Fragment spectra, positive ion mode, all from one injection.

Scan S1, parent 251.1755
98.9844 6
122.0965 13 C8H12N+
140.1068 3 C8H14NO+
150.0912 22 C9H12NO+
191.1177 4 C11H15N2O+ (loss of C3H8O)
195.1127 14 C10H15N2O2+ (loss of C4H8)
205.1699 5 C13H21N2+ (loss of CH2O2)
233.1646 17 C14H21N2O+ (loss of H2O)
234.1679 2
251.1753 100 C14H23N2O2+ (precursor)
What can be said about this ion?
Likely formula C14H22N2O2 ([M+H]+, ion C14H23N2O2+). It comes off at 500 s.

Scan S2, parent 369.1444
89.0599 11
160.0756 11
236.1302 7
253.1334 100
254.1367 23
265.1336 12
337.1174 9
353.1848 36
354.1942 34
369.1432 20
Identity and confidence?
Unassigned. It comes off at 534 s.

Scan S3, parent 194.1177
58.0656 15 C3H8N+
71.9522 5
89.0600 19
107.0489 3 C7H7O+ (loss of C4H9NO)
107.9599 2
130.9890 3
133.0861 5
135.0440 56 C8H7O2+ (loss of C3H9N)
136.0473 5
194.1175 100 C11H16NO2+ (precursor)
Best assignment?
Composition C11H16NO2+; not identified further. It comes off at 544 s.
Possible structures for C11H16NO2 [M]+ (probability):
- (4-carboxyphenyl)methyl-trimethylazanium, C[N+](C)(C)Cc1ccc(C(=O)O)cc1: 15%
- other: 85%

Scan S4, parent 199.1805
72.0447 7 C3H6NO+
74.0968 100 C4H12N+
75.1001 5
83.0859 5 C6H11+
100.0758 32 C5H10NO+ (loss of C6H13N)
101.0794 2
114.0549 5
117.1020 2
153.1385 1
199.1805 46 C11H23N2O+ (precursor)
What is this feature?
Likely formula C11H22N2O ([M+H]+, ion C11H23N2O+). Likely class: Organic carbonic acids and derivatives. It comes off at 518 s.
Possible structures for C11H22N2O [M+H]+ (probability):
- 3-cyclohexyl-1,1-diethylurea, CCN(CC)C(=O)NC1CCCCC1: 20%
- other: 80%

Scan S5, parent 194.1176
58.0656 15 C3H8N+
71.9522 4
89.0599 21
105.0336 2
107.0493 3 C7H7O+ (loss of C4H9NO)
107.9599 2
133.0858 5
135.0439 56 C8H7O2+ (loss of C3H9N)
136.0471 5
194.1174 100 C11H16NO2+ (precursor)
Best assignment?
Composition C11H16NO2+; not identified further. It comes off at 503 s.
Possible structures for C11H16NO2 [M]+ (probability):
- (4-carboxyphenyl)methyl-trimethylazanium, C[N+](C)(C)Cc1ccc(C(=O)O)cc1: 15%
- other: 85%

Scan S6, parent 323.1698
83.0495 6 C5H7O+
101.0599 7 C5H9O2+
111.0442 31 C6H7O2+
129.0546 8 C6H9O3+
155.0702 43 C8H11O3+
173.0807 54 C8H13O4+
199.0964 6
217.1069 100 C10H17O5+
218.1102 12
261.1328 8 C12H21O6+ (loss of C2H6O2)
Which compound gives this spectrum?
Composition C14H27O8+; not identified further. Likely class: Fatty Acyls. It comes off at 506 s.

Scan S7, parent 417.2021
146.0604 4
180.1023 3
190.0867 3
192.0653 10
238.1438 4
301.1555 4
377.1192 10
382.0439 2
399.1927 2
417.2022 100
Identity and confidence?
No confident match or formula. It comes off at 509 s.

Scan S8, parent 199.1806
72.0447 6 C3H6NO+
74.0968 100 C4H12N+
75.1001 6
83.0858 6 C6H11+
93.0701 4
100.0758 32 C5H10NO+ (loss of C6H13N)
101.0792 2
114.0550 5
117.1024 3
199.1805 47 C11H23N2O+ (precursor)
What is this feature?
Likely formula C11H22N2O ([M+H]+, ion C11H23N2O+). Likely class: Organic carbonic acids and derivatives. It comes off at 509 s.
Possible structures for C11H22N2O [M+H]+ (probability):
- 3-cyclohexyl-1,1-diethylurea, CCN(CC)C(=O)NC1CCCCC1: 20%
- other: 80%

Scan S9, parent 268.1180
73.0287 7 C3H5O2+
124.0393 12 C6H6NO2+
139.0392 10 C7H7O3+
149.0232 8 C8H5O3+
166.0862 66 C9H12NO2+
168.0654 100 C8H10NO3+
169.0689 9
181.0494 14 C9H9O4+ (loss of C4H9NO)
236.0917 24 C12H14NO4+ (loss of CH4O)
268.1180 34 C13H18NO5+ (precursor)
Annotation?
Likely formula C13H17NO5 ([M+H]+, ion C13H18NO5+). It comes off at 548 s.

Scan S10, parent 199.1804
55.0548 1
72.0447 6 C3H6NO+
74.0967 100 C4H12N+
75.1000 4
83.0857 6 C6H11+
100.0758 33 C5H10NO+ (loss of C6H13N)
101.0791 2
114.0550 6
117.1022 3
199.1803 44 C11H23N2O+ (precursor)
What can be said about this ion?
Likely formula C11H22N2O ([M+H]+, ion C11H23N2O+). Likely class: Organic carbonic acids and derivatives. It comes off at 531 s.
Possible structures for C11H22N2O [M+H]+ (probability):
- 3-cyclohexyl-1,1-diethylurea, CCN(CC)C(=O)NC1CCCCC1: 20%
- other: 80%

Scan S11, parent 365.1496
62.9530 6
156.1634 6
305.1288 91 C19H17N2O2+ (loss of C2H4O2)
306.1319 20
309.0516 7
333.1222 13 C20H17N2O3+ (loss of CH4O)
365.1497 100 C21H21N2O4+ (precursor)
Annotation?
Likely formula C21H20N2O4 ([M+H]+, ion C21H21N2O4+). It comes off at 512 s.
Possible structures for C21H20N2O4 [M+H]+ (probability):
- CCC(O)(C(=O)OC)c1cc2n(c(=O)c1C)Cc1cc3ccccc3nc1-2: 10%
- CCC1(O)c2cc3n(c(=O)c2COC1OC)Cc1cc2ccccc2nc1-3: 5%
- other: 85%

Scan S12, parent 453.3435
96.0811 19 C6H10N+
113.1073 12 C6H13N2+
114.0915 53 C6H12NO+
209.1644 39 C12H21N2O+
226.1913 13 C12H24N3O+
228.1597 10 C12H22NO3+
322.2483 25 C18H32N3O2+
435.3325 40 C24H43N4O3+ (loss of H2O)
436.3367 14
453.3435 100 C24H45N4O4+ (precursor)
Best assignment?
Composition C24H45N4O4+; not identified further. Likely class: Lactams. It comes off at 516 s.

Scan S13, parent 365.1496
305.1281 93 C19H17N2O2+ (loss of C2H4O2)
306.1318 22
307.1327 2
315.1117 4 C20H15N2O2+ (loss of CH6O2)
317.1271 3
333.1226 15 C20H17N2O3+ (loss of CH4O)
334.1252 3
347.1389 3
349.1535 2
365.1489 100 C21H21N2O4+ (precursor)
What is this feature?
Likely formula C21H20N2O4 ([M+H]+, ion C21H21N2O4+). It comes off at 501 s.
Possible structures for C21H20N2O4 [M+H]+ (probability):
- CCC(O)(C(=O)OC)c1cc2n(c(=O)c1C)Cc1cc3ccccc3nc1-2: 10%
- CCC1(O)c2cc3n(c(=O)c2COC1OC)Cc1cc2ccccc2nc1-3: 5%
- other: 85%

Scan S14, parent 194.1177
58.0656 16 C3H8N+
71.9521 4
85.0649 2 C5H9O+
89.0599 17
107.0491 3 C7H7O+ (loss of C4H9NO)
130.9888 2
133.0860 5
135.0440 55 C8H7O2+ (loss of C3H9N)
136.0472 6
194.1174 100 C11H16NO2+ (precursor)
Annotation?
Composition C11H16NO2+; not identified further. It comes off at 516 s.
Possible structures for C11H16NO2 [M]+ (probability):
- (4-carboxyphenyl)methyl-trimethylazanium, C[N+](C)(C)Cc1ccc(C(=O)O)cc1: 15%
- other: 85%

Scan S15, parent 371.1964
89.0599 22
133.0860 9
160.0755 11 C10H10NO+
253.1334 28 C16H17N2O+
254.1362 24
339.1702 9 C20H23N2O3+ (loss of CH4O)
353.1854 59 C21H25N2O3+ (loss of H2O)
354.1922 60 C21H26N2O3+•
355.1966 11
371.1966 100 C21H27N2O4+ (precursor)
Best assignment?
Likely formula C21H26N2O4 ([M+H]+, ion C21H27N2O4+). It comes off at 534 s.

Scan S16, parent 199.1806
55.0547 2
72.0447 5 C3H6NO+
74.0968 100 C4H12N+
75.1001 5
83.0858 5 C6H11+
100.0758 33 C5H10NO+ (loss of C6H13N)
101.0792 2
114.0550 5
117.1024 3
199.1804 43 C11H23N2O+ (precursor)
What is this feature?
Likely formula C11H22N2O ([M+H]+, ion C11H23N2O+). It comes off at 542 s.
Possible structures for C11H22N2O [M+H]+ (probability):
- 3-cyclohexyl-1,1-diethylurea, CCN(CC)C(=O)NC1CCCCC1: 20%
- other: 80%

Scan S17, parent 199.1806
72.0448 5 C3H6NO+
74.0967 100 C4H12N+
75.1002 5
83.0857 6 C6H11+
93.0701 11 C7H9+
95.0857 6 C7H11+
100.0758 33 C5H10NO+ (loss of C6H13N)
121.0648 6
185.0808 6
199.1804 43 C11H23N2O+ (precursor)
What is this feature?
Likely formula C11H22N2O ([M+H]+, ion C11H23N2O+). It comes off at 501 s.
Possible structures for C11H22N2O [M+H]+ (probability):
- 3-cyclohexyl-1,1-diethylurea, CCN(CC)C(=O)NC1CCCCC1: 42%
- 3-(cyclopentylmethyl)-1,1-diethylurea, CCN(CC)C(=O)NCC1CCCC1: 6%
- other: 52%

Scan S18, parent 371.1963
89.0601 3
110.0966 4 C7H12N+
160.0755 18 C10H10NO+
212.1282 3 C11H18NO3+
241.1335 21 C15H17N2O+
242.1369 4
269.1648 5 C17H21N2O+
353.1859 18 C21H25N2O3+ (loss of H2O)
354.1899 5
371.1964 100 C21H27N2O4+ (precursor)
Best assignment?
Likely formula C21H26N2O4 ([M+H]+, ion C21H27N2O4+). It comes off at 549 s.

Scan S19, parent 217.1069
83.0494 25 C5H7O+
89.0600 17 C4H9O2+
101.0599 17 C5H9O2+
111.0441 68 C6H7O2+
129.0545 21 C6H9O3+ (loss of C4H8O2)
155.0701 92 C8H11O3+ (loss of C2H6O2)
156.0733 9
173.0807 85 C8H13O4+ (loss of C2H4O)
199.0963 10 C10H15O4+ (loss of H2O)
217.1066 100 C10H17O5+ (precursor)
What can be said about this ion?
Composition C10H17O5+; not identified further. It comes off at 503 s.

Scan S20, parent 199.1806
55.0547 2
72.0447 5 C3H6NO+
74.0967 100 C4H12N+
75.1000 5
83.0858 6 C6H11+
100.0758 31 C5H10NO+ (loss of C6H13N)
101.0792 2
114.0550 6
117.1023 3
199.1804 44 C11H23N2O+ (precursor)
Which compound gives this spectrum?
Likely formula C11H22N2O ([M+H]+, ion C11H23N2O+). Likely class: Organic carbonic acids and derivatives. It comes off at 522 s.
Possible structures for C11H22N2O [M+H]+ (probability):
- 3-cyclohexyl-1,1-diethylurea, CCN(CC)C(=O)NC1CCCCC1: 20%
- other: 80%

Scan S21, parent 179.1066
91.0546 4 C7H7+ (loss of C4H8O2)
93.0700 7 C7H9+ (loss of C4H6O2)
105.0700 7 C8H9+ (loss of C3H6O2)
107.0856 18 C8H11+ (loss of C3H4O2)
119.0490 4 C8H7O+ (loss of C3H8O)
121.0643 3 C8H9O+ (loss of C3H6O)
133.1011 30 C10H13+ (loss of CH2O2)
134.1043 4
161.0959 16 C11H13O+ (loss of H2O)
179.1065 100 C11H15O2+ (precursor)
Best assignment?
Composition C11H15O2+; not identified further. Possibly formed in the source. It comes off at 553 s.

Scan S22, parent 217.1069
74.0967 11
83.0494 16 C5H7O+
89.0599 14 C4H9O2+
101.0600 14 C5H9O2+
111.0441 62 C6H7O2+
129.0548 22 C6H9O3+ (loss of C4H8O2)
155.0702 94 C8H11O3+ (loss of C2H6O2)
173.0808 83 C8H13O4+ (loss of C2H4O)
199.0965 9 C10H15O4+ (loss of H2O)
217.1063 100 C10H17O5+ (precursor)
What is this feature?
Composition C10H17O5+; not identified further. It comes off at 507 s.

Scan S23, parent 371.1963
89.0601 19
160.0754 22 C10H10NO+
236.1307 14 C16H16N2+•
253.1334 100 C16H17N2O+
254.1366 68
353.1860 47 C21H25N2O3+ (loss of H2O)
354.1922 54 C21H26N2O3+•
355.1954 14
369.1434 15
371.1962 92 C21H27N2O4+ (precursor)
Identity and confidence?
Likely formula C21H26N2O4 ([M+H]+, ion C21H27N2O4+). It comes off at 530 s.

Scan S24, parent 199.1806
55.0546 1
72.0447 6 C3H6NO+
74.0968 100 C4H12N+
75.1000 5
83.0857 6 C6H11+
100.0759 33 C5H10NO+ (loss of C6H13N)
101.0794 2
114.0550 7
117.1023 2
199.1805 43 C11H23N2O+ (precursor)
What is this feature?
Likely formula C11H22N2O ([M+H]+, ion C11H23N2O+). It comes off at 527 s.
Possible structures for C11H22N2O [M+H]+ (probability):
- 3-cyclohexyl-1,1-diethylurea, CCN(CC)C(=O)NC1CCCCC1: 20%
- other: 80%

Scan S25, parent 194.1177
58.0656 16 C3H8N+
71.9521 6
89.0600 19
107.0492 3 C7H7O+ (loss of C4H9NO)
107.9598 2
130.9886 2
133.0856 5
135.0440 57 C8H7O2+ (loss of C3H9N)
136.0473 5
194.1175 100 C11H16NO2+ (precursor)
What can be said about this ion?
Composition C11H16NO2+; not identified further. It comes off at 511 s.
Possible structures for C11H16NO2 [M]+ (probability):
- (4-carboxyphenyl)methyl-trimethylazanium, C[N+](C)(C)Cc1ccc(C(=O)O)cc1: 15%
- other: 85%

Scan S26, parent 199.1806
72.0447 5 C3H6NO+
74.0968 100 C4H12N+
75.1000 4
83.0858 6 C6H11+
100.0759 32 C5H10NO+ (loss of C6H13N)
101.0792 2
114.0551 5
117.1023 2
146.9615 1
199.1805 43 C11H23N2O+ (precursor)
Annotation?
Likely formula C11H22N2O ([M+H]+, ion C11H23N2O+). Likely class: Organic carbonic acids and derivatives. It comes off at 539 s.
Possible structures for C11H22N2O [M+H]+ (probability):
- 3-cyclohexyl-1,1-diethylurea, CCN(CC)C(=O)NC1CCCCC1: 20%
- other: 80%

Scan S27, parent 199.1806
72.0447 6 C3H6NO+
74.0967 100 C4H12N+
75.1000 5
83.0858 5 C6H11+
100.0758 31 C5H10NO+ (loss of C6H13N)
101.0793 2
114.0549 6
117.1018 2
153.1389 1
199.1803 43 C11H23N2O+ (precursor)
What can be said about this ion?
Likely formula C11H22N2O ([M+H]+, ion C11H23N2O+). Likely class: Organic carbonic acids and derivatives. It comes off at 514 s.
Possible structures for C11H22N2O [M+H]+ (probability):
- 3-cyclohexyl-1,1-diethylurea, CCN(CC)C(=O)NC1CCCCC1: 20%
- other: 80%

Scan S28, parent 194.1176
58.0656 15 C3H8N+
71.9523 3
89.0600 19
107.0491 3 C7H7O+ (loss of C4H9NO)
107.9598 3
130.9888 2
133.0858 5
135.0440 51 C8H7O2+ (loss of C3H9N)
136.0472 5
194.1175 100 C11H16NO2+ (precursor)
Annotation?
Composition C11H16NO2+; not identified further. It comes off at 507 s.
Possible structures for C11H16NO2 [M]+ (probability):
- (4-carboxyphenyl)methyl-trimethylazanium, C[N+](C)(C)Cc1ccc(C(=O)O)cc1: 15%
- other: 85%

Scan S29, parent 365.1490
63.0843 3
305.1278 98 C19H17N2O2+ (loss of C2H4O2)
306.1315 26
309.1665 4
333.1217 12 C20H17N2O3+ (loss of CH4O)
346.7844 3
365.1491 100 C21H21N2O4+ (precursor)
Which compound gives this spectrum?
Likely formula C21H20N2O4 ([M+H]+, ion C21H21N2O4+). It comes off at 505 s.
Possible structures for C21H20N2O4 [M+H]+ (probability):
- CCC(O)(C(=O)OC)c1cc2n(c(=O)c1C)Cc1cc3ccccc3nc1-2: 10%
- CCC1(O)c2cc3n(c(=O)c2COC1OC)Cc1cc2ccccc2nc1-3: 5%
- other: 85%

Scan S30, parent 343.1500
89.0600 51 C4H9O2+
107.0705 28 C4H11O3+
175.0501 69 C9H7N2O2+
193.0606 50 C9H9N2O3+
219.0766 36
237.0871 100 C11H13N2O4+
238.0907 18
281.1129 63 C13H17N2O5+ (loss of C2H6O2)
301.1408 32 C13H21N2O6+ (loss of C2H2O)
343.1502 19 C15H23N2O7+ (precursor)
What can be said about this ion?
Likely formula C15H22N2O7 ([M+H]+, ion C15H23N2O7+). Likely class: Benzene and substituted derivatives. It comes off at 543 s.

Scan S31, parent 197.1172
93.0701 8 C7H9+
105.0699 5 C8H9+ (loss of C3H8O3)
107.0856 30 C8H11+ (loss of C3H6O3)
133.1011 29 C10H13+ (loss of CH2O2 + H2O)
135.1167 48 C10H15+ (loss of CH2O3)
136.1200 5
161.0960 22 C11H13O+ (loss of 2 H2O)
179.1065 88 C11H15O2+ (loss of H2O)
180.1099 11
197.1171 100 C11H17O3+ (precursor)
Identity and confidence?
[M+H]+, C11H16O3, CC1(C)CC(O)CC2(C)OC(=O)C=C12, Loliolide [level 2]. It comes off at 551 s.

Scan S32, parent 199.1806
72.0447 6 C3H6NO+
74.0967 100 C4H12N+
75.1000 5
83.0857 6 C6H11+
100.0758 32 C5H10NO+ (loss of C6H13N)
101.0792 2
114.0551 7
117.1023 3
153.1380 1
199.1803 46 C11H23N2O+ (precursor)
Best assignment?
Likely formula C11H22N2O ([M+H]+, ion C11H23N2O+). Likely class: Organic carbonic acids and derivatives. It comes off at 535 s.
Possible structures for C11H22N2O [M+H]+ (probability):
- 3-cyclohexyl-1,1-diethylurea, CCN(CC)C(=O)NC1CCCCC1: 20%
- other: 80%

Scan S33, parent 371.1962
108.0811 6 C7H10N+
160.0756 38 C10H10NO+
161.0791 5
201.1023 6 C12H13N2O+
241.1334 17 C15H17N2O+
267.1493 9 C17H19N2O+
353.1859 17 C21H25N2O3+ (loss of H2O)
354.1894 6
369.1808 27
371.1961 100 C21H27N2O4+ (precursor)
Best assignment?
Likely formula C21H26N2O4 ([M+H]+, ion C21H27N2O4+). It comes off at 554 s.

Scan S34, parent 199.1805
72.0447 6 C3H6NO+
74.0968 100 C4H12N+
75.1000 5
83.0858 6 C6H11+
100.0758 32 C5H10NO+ (loss of C6H13N)
114.0550 7
135.1169 4 C10H15+ (loss of CH8N2O)
179.1064 6
197.1171 7
199.1805 45 C11H23N2O+ (precursor)
Best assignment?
Likely formula C11H22N2O ([M+H]+, ion C11H23N2O+). It comes off at 546 s.
Possible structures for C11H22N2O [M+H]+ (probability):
- 3-cyclohexyl-1,1-diethylurea, CCN(CC)C(=O)NC1CCCCC1: 20%
- other: 80%

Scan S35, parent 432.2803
87.0441 10 C4H7O2+
89.0599 100 C4H9O2+
133.0858 51 C6H13O3+
161.9961 6
177.1126 9 C8H17O4+
190.0862 26 C11H12NO2+
223.1891 8
280.3427 7
415.2543 49 C18H39O10+ (loss of NH3)
416.2548 9
Best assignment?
Composition C18H42NO10+; not identified further. Likely class: Organooxygen compounds. It comes off at 500 s.

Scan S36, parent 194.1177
58.0656 15 C3H8N+
71.9522 5
89.0599 18
107.0493 3 C7H7O+ (loss of C4H9NO)
109.9587 3
130.9893 3
133.0861 5
135.0440 52 C8H7O2+ (loss of C3H9N)
136.0475 5
194.1174 100 C11H16NO2+ (precursor)
Best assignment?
Composition C11H16NO2+; not identified further. It comes off at 548 s.
Possible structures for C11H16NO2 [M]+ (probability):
- (4-carboxyphenyl)methyl-trimethylazanium, C[N+](C)(C)Cc1ccc(C(=O)O)cc1: 15%
- other: 85%

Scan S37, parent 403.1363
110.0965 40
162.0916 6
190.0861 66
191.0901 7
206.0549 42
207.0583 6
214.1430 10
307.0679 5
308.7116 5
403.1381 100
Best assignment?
Unassigned. It comes off at 518 s.

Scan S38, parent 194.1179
58.0656 15 C3H8N+
71.9522 5
89.0599 19
107.0493 3 C7H7O+ (loss of C4H9NO)
109.9587 2
130.9889 3
133.0862 5
135.0440 52 C8H7O2+ (loss of C3H9N)
136.0475 4
194.1175 100 C11H16NO2+ (precursor)
Which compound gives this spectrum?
Composition C11H16NO2+; not identified further. It comes off at 552 s.
Possible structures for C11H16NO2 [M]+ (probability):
- (4-carboxyphenyl)methyl-trimethylazanium, C[N+](C)(C)Cc1ccc(C(=O)O)cc1: 15%
- other: 85%

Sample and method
Organism or sample type: Mitragyna speciosa
MS platform: Q Exactive Plus
Strain: red vein
Material: leaf
Method: positive mode, Q Exactive Plus
Dataset: Mitragyna speciosa alkaloid fraction from MeOH crude extract
Accession: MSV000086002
